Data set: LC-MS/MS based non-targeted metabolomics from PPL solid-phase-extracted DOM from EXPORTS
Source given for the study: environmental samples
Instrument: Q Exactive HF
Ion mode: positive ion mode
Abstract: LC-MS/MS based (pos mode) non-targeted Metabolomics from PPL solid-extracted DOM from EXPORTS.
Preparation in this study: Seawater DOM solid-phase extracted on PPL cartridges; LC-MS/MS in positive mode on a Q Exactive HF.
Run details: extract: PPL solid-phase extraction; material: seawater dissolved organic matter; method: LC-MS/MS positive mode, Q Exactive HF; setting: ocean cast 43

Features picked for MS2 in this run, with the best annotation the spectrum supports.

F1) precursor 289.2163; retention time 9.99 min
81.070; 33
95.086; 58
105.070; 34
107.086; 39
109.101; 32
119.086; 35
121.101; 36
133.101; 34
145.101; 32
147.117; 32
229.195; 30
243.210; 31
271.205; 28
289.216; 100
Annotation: Ion formula C19H29O2+; adduct and structure open.
Structure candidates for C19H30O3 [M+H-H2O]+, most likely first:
Oxandrolone, CC12COC(=O)CC1CCC1C2CCC2(C)C1CCC2(C)O: 14%
CC1CCC2C3CCC4CC(=O)OC(O)C4(C)C3CCC12C: 6%
not listed: 80%
Peak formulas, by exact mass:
81.070: C6H9+
95.086: C7H11+ (loss of C12H18O2)
105.070: C8H9+ (loss of C11H20O2)
107.086: C8H11+ (loss of C11H18O2)
109.101: C8H13+ (loss of C11H16O2)
119.086: C9H11+ (loss of C10H18O2)
121.101: C9H13+ (loss of C10H16O2)
133.101: C10H13+ (loss of C9H16O2)
145.101: C11H13+ (loss of C8H16O2)
147.117: C11H15+ (loss of C8H14O2)
229.195: C17H25+ (loss of C2H4O2)
289.216: precursor

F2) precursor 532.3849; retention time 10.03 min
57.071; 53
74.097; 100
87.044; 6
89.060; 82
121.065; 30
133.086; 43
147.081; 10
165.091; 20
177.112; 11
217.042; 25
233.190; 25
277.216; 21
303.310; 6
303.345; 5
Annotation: Ion formula C28H54NO8+; adduct and structure open.
Peak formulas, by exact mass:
57.071: C4H9+
87.044: C4H7O2+
121.065: C8H9O+
147.081: C10H11O+
165.091: C10H13O2+
233.190: C16H25O+

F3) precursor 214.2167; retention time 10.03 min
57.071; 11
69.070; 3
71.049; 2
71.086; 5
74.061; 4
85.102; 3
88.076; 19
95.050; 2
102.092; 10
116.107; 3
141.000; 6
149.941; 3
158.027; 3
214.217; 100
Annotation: Ion C13H28NO+, likely [M+H]+ of C13H27NO; structure open.
Structure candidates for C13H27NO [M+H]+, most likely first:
Tridecanamide, CCCCCCCCCCCCC(N)=O: 50%
not listed: 50%
Peak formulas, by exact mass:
57.071: C4H9+ (loss of C9H19NO)
69.070: C5H9+ (loss of C8H19NO)
71.049: C4H7O+ (loss of C9H21N)
71.086: C5H11+ (loss of C8H17NO)
74.061: C3H8NO+ (loss of C10H20)
85.102: C6H13+ (loss of C7H15NO)
88.076: C4H10NO+ (loss of C9H18)
102.092: C5H12NO+ (loss of C8H16)
116.107: C6H14NO+ (loss of C7H14)
214.217: precursor

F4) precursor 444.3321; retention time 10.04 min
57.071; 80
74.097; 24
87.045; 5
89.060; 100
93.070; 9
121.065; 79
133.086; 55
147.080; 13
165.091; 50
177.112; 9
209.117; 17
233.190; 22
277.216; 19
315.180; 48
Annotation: Ion formula C24H46NO6+; adduct and structure open. Class: Benzene and substituted derivatives.
Peak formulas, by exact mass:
57.071: C4H9+
87.045: C4H7O2+
93.070: C7H9+
121.065: C8H9O+
147.080: C10H11O+
165.091: C10H13O2+
209.117: C12H17O3+
233.190: C16H25O+

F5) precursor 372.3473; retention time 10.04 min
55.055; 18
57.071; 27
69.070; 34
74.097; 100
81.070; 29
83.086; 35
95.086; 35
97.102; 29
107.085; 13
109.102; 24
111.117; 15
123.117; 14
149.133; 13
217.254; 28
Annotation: Ion formula C22H46NO3+; adduct and structure open.
Peak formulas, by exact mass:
55.055: C4H7+
57.071: C4H9+
69.070: C5H9+
81.070: C6H9+
83.086: C6H11+
95.086: C7H11+
97.102: C7H13+
107.085: C8H11+
109.102: C8H13+
111.117: C8H15+
123.117: C9H15+
149.133: C11H17+

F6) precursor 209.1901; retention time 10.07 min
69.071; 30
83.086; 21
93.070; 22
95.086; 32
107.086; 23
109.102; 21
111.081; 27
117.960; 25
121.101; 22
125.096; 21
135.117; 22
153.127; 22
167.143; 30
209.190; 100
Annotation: Ion C14H25O+, likely [M+H]+ of C14H24O; structure open.
Peak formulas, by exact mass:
69.071: C5H9+ (loss of C9H16O)
83.086: C6H11+ (loss of C8H14O)
93.070: C7H9+ (loss of C7H16O)
95.086: C7H11+ (loss of C7H14O)
107.086: C8H11+ (loss of C6H14O)
109.102: C8H13+ (loss of C6H12O)
111.081: C7H11O+ (loss of C7H14)
121.101: C9H13+ (loss of C5H12O)
125.096: C8H13O+ (loss of C6H12)
135.117: C10H15+ (loss of C4H10O)
153.127: C10H17O+ (loss of C4H8)
167.143: C11H19O+ (loss of C3H6)
209.190: precursor

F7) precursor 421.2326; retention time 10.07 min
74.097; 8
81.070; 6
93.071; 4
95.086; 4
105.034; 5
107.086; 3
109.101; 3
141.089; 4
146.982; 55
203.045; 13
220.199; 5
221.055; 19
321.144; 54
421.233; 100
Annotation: Ion C18H39NaO7P+, likely [M+Na]+ of C18H39O7P; structure open. Class: Organic phosphoric acids and derivatives.
Structure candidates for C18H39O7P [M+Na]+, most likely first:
Tri(butoxyethyl)phosphate, CCCCOCCOP(=O)(OCCOCCCC)OCCOCCCC: 17%
not listed: 83%
Peak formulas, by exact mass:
81.070: C6H9+
93.071: C7H9+
95.086: C7H11+
105.034: C7H5O+
107.086: C8H11+
109.101: C8H13+
141.089: C6H14NaO2+
146.982: C2H5NaO4P+
203.045: C6H13NaO4P+
221.055: C6H15NaO5P+
421.233: precursor

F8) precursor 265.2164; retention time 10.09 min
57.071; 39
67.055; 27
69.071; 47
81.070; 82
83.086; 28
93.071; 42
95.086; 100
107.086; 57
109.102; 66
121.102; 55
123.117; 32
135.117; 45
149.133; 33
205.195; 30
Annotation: Ion formula C17H29O2+; adduct and structure open.
Peak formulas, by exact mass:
57.071: C4H9+
67.055: C5H7+ (loss of C12H22O2)
69.071: C5H9+ (loss of C12H20O2)
81.070: C6H9+ (loss of C11H20O2)
83.086: C6H11+ (loss of C11H18O2)
93.071: C7H9+ (loss of C10H20O2)
95.086: C7H11+ (loss of C10H18O2)
107.086: C8H11+ (loss of C9H18O2)
109.102: C8H13+ (loss of C9H16O2)
121.102: C9H13+ (loss of C8H16O2)
123.117: C9H15+ (loss of C8H14O2)
135.117: C10H15+ (loss of C7H14O2)
149.133: C11H17+ (loss of C6H12O2)
205.195: C15H25+ (loss of C2H4O2)

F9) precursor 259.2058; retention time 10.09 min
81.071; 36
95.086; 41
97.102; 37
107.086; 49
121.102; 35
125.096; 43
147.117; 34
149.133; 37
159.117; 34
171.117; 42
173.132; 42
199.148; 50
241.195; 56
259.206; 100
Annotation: Ion formula C18H27O+; adduct and structure open.
Peak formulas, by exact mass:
81.071: C6H9+ (loss of C12H18O)
95.086: C7H11+ (loss of C11H16O)
97.102: C7H13+ (loss of C11H14O)
107.086: C8H11+ (loss of C10H16O)
121.102: C9H13+ (loss of C9H14O)
125.096: C8H13O+ (loss of C10H14)
147.117: C11H15+ (loss of C7H12O)
149.133: C11H17+ (loss of C7H10O)
159.117: C12H15+ (loss of C6H12O)
171.117: C13H15+ (loss of C5H12O)
173.132: C13H17+ (loss of C5H10O)
199.148: C15H19+ (loss of C3H8O)
241.195: C18H25+ (loss of H2O)
259.206: precursor

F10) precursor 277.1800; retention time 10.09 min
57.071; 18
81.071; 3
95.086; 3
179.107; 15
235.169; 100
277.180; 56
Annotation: Ion formula C17H25O3+; adduct and structure open.
Peak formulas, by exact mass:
57.071: C4H9+
179.107: C11H15O2+ (loss of C6H10O)
235.169: C15H23O2+ (loss of C2H2O)
277.180: precursor

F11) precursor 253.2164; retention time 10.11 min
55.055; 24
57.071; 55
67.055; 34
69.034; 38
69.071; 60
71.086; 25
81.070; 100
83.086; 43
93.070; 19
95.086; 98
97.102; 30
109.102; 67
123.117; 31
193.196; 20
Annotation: Ion formula C16H29O2+; adduct and structure open. Class: Fatty Acyls.
Peak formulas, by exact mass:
55.055: C4H7+ (loss of C12H22O2)
57.071: C4H9+ (loss of C12H20O2)
67.055: C5H7+ (loss of C11H22O2)
69.034: C4H5O+ (loss of C12H24O)
69.071: C5H9+ (loss of C11H20O2)
71.086: C5H11+ (loss of C11H18O2)
81.070: C6H9+ (loss of C10H20O2)
83.086: C6H11+ (loss of C10H18O2)
93.070: C7H9+ (loss of C9H20O2)
95.086: C7H11+ (loss of C9H18O2)
97.102: C7H13+ (loss of C9H16O2)
109.102: C8H13+ (loss of C8H16O2)
123.117: C9H15+ (loss of C7H14O2)
193.196: C14H25+ (loss of C2H4O2)

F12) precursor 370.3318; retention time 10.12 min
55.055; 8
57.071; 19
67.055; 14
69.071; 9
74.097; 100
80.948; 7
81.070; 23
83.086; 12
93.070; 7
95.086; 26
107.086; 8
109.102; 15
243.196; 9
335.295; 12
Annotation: Ion formula C22H44NO3+; adduct and structure open.
Peak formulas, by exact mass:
55.055: C4H7+
57.071: C4H9+
67.055: C5H7+
69.071: C5H9+
81.070: C6H9+
83.086: C6H11+
93.070: C7H9+
95.086: C7H11+
107.086: C8H11+
109.102: C8H13+
243.196: C14H27O3+ (loss of C8H17N)
335.295: C22H39O2+ (loss of H2O + NH3)

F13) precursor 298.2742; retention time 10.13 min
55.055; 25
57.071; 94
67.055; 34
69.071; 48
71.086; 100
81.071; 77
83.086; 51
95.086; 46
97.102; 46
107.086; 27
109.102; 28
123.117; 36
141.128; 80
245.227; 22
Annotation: Ion formula C18H36NO2+; adduct and structure open. Class: Fatty Acyls.
Peak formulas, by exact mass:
55.055: C4H7+
57.071: C4H9+
67.055: C5H7+
69.071: C5H9+
71.086: C5H11+
81.071: C6H9+
83.086: C6H11+
95.086: C7H11+
97.102: C7H13+
107.086: C8H11+ (loss of C10H25NO2)
109.102: C8H13+ (loss of C10H23NO2)
123.117: C9H15+ (loss of C9H21NO2)
141.128: C9H17O+ (loss of C9H19NO)
245.227: C18H29+ (loss of 2 H2O + NH3)

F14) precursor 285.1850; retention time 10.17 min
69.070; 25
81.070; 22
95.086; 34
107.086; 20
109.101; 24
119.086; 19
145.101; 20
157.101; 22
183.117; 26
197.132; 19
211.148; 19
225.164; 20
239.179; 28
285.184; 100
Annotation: Ion formula C19H25O2+; adduct and structure open.
Peak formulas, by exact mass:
69.070: C5H9+
81.070: C6H9+
95.086: C7H11+ (loss of C12H14O2)
107.086: C8H11+ (loss of C11H14O2)
109.101: C8H13+ (loss of C11H12O2)
119.086: C9H11+ (loss of C10H14O2)
145.101: C11H13+ (loss of C8H12O2)
157.101: C12H13+ (loss of C7H12O2)
183.117: C14H15+ (loss of C5H10O2)
211.148: C16H19+ (loss of C3H6O2)
225.164: C17H21+ (loss of C2H4O2)
285.184: precursor

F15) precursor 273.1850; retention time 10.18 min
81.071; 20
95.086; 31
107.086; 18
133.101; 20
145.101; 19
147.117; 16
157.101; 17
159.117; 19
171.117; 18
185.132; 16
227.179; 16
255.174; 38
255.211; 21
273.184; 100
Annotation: Ion formula C18H25O2+; adduct and structure open.
Peak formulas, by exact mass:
81.071: C6H9+ (loss of C12H16O2)
95.086: C7H11+ (loss of C11H14O2)
107.086: C8H11+ (loss of C10H14O2)
133.101: C10H13+ (loss of C8H12O2)
145.101: C11H13+ (loss of C7H12O2)
147.117: C11H15+ (loss of C7H10O2)
157.101: C12H13+ (loss of C6H12O2)
159.117: C12H15+ (loss of C6H10O2)
171.117: C13H15+ (loss of C5H10O2)
185.132: C14H17+ (loss of C4H8O2)
255.174: C18H23O+ (loss of H2O)
273.184: precursor

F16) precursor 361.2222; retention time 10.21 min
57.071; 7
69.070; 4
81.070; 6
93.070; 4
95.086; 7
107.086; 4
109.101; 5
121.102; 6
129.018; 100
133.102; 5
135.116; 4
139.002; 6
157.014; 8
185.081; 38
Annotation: Tributyl citrate, CCCCOC(=O)CC(O)(CC(=O)OCCCC)C(=O)OCCCC or a close isomer (C18H32O7, [M+H]+). Class: Carboxylic acids and derivatives.
Structure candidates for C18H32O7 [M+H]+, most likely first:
Tributyl citrate, CCCCOC(=O)CC(O)(CC(=O)OCCCC)C(=O)OCCCC: 28%
tris(2-methylpropyl) 2-hydroxypropane-1,2,3-tricarboxylate, CC(C)COC(=O)CC(O)(CC(=O)OCC(C)C)C(=O)OCC(C)C: 4%
not listed: 68%
Peak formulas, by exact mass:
57.071: C4H9+
69.070: C5H9+
81.070: C6H9+
95.086: C7H11+
107.086: C8H11+
109.101: C8H13+
121.102: C9H13+
129.018: C5H5O4+
133.102: C10H13+
157.014: C6H5O5+
185.081: C9H13O4+ (loss of C9H20O3)

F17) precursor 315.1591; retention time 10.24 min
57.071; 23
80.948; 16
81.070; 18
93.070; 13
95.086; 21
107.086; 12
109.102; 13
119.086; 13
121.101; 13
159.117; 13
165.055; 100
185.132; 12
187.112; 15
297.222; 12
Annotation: Ion C19H23O4+, likely [M+H]+ of C19H22O4; structure open.
Peak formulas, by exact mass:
57.071: C4H9+
81.070: C6H9+
93.070: C7H9+
95.086: C7H11+
107.086: C8H11+
109.102: C8H13+
119.086: C9H11+ (loss of C10H12O4)
121.101: C9H13+ (loss of C10H10O4)
159.117: C12H15+ (loss of C7H8O4)
165.055: C9H9O3+ (loss of C10H14O)
185.132: C14H17+ (loss of C5H6O4)
187.112: C13H15O+ (loss of C6H8O3)

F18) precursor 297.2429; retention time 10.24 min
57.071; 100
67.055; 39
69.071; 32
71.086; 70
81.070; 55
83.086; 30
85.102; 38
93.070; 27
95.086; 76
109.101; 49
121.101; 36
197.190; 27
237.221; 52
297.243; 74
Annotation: Ion formula C18H33O3+; adduct and structure open.
Peak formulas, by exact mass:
57.071: C4H9+
67.055: C5H7+
69.071: C5H9+
71.086: C5H11+
81.070: C6H9+
83.086: C6H11+
85.102: C6H13+
93.070: C7H9+
95.086: C7H11+
109.101: C8H13+ (loss of C10H20O3)
121.101: C9H13+ (loss of C9H20O3)
197.190: C13H25O+ (loss of C5H8O2)
237.221: C16H29O+ (loss of C2H4O2)
297.243: precursor

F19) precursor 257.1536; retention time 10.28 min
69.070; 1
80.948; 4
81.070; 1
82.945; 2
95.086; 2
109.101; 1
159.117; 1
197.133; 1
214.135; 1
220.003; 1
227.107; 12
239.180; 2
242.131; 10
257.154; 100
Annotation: Ion formula C17H21O2+; adduct and structure open.
Peak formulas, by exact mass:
69.070: C5H9+ (loss of C12H12O2)
81.070: C6H9+ (loss of C11H12O2)
95.086: C7H11+ (loss of C10H10O2)
109.101: C8H13+ (loss of C9H8O2)
159.117: C12H15+ (loss of C5H6O2)
197.133: C15H17+ (loss of C2H4O2)
214.135: C15H18O+•
227.107: C15H15O2+ (loss of C2H6)
242.131: C16H18O2+•
257.154: precursor

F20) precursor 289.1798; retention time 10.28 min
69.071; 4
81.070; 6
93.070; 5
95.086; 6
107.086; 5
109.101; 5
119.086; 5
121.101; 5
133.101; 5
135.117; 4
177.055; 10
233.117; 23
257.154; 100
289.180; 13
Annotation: Ion formula C18H25O3+; adduct and structure open.
Peak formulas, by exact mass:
69.071: C5H9+
81.070: C6H9+
93.070: C7H9+ (loss of C11H16O3)
95.086: C7H11+ (loss of C11H14O3)
107.086: C8H11+ (loss of C10H14O3)
109.101: C8H13+ (loss of C10H12O3)
119.086: C9H11+ (loss of C9H14O3)
121.101: C9H13+ (loss of C9H12O3)
133.101: C10H13+ (loss of C8H12O3)
135.117: C10H15+ (loss of C8H10O3)
177.055: C10H9O3+ (loss of C8H16)
233.117: C14H17O3+ (loss of C4H8)
257.154: C17H21O2+ (loss of CH4O)
289.180: precursor
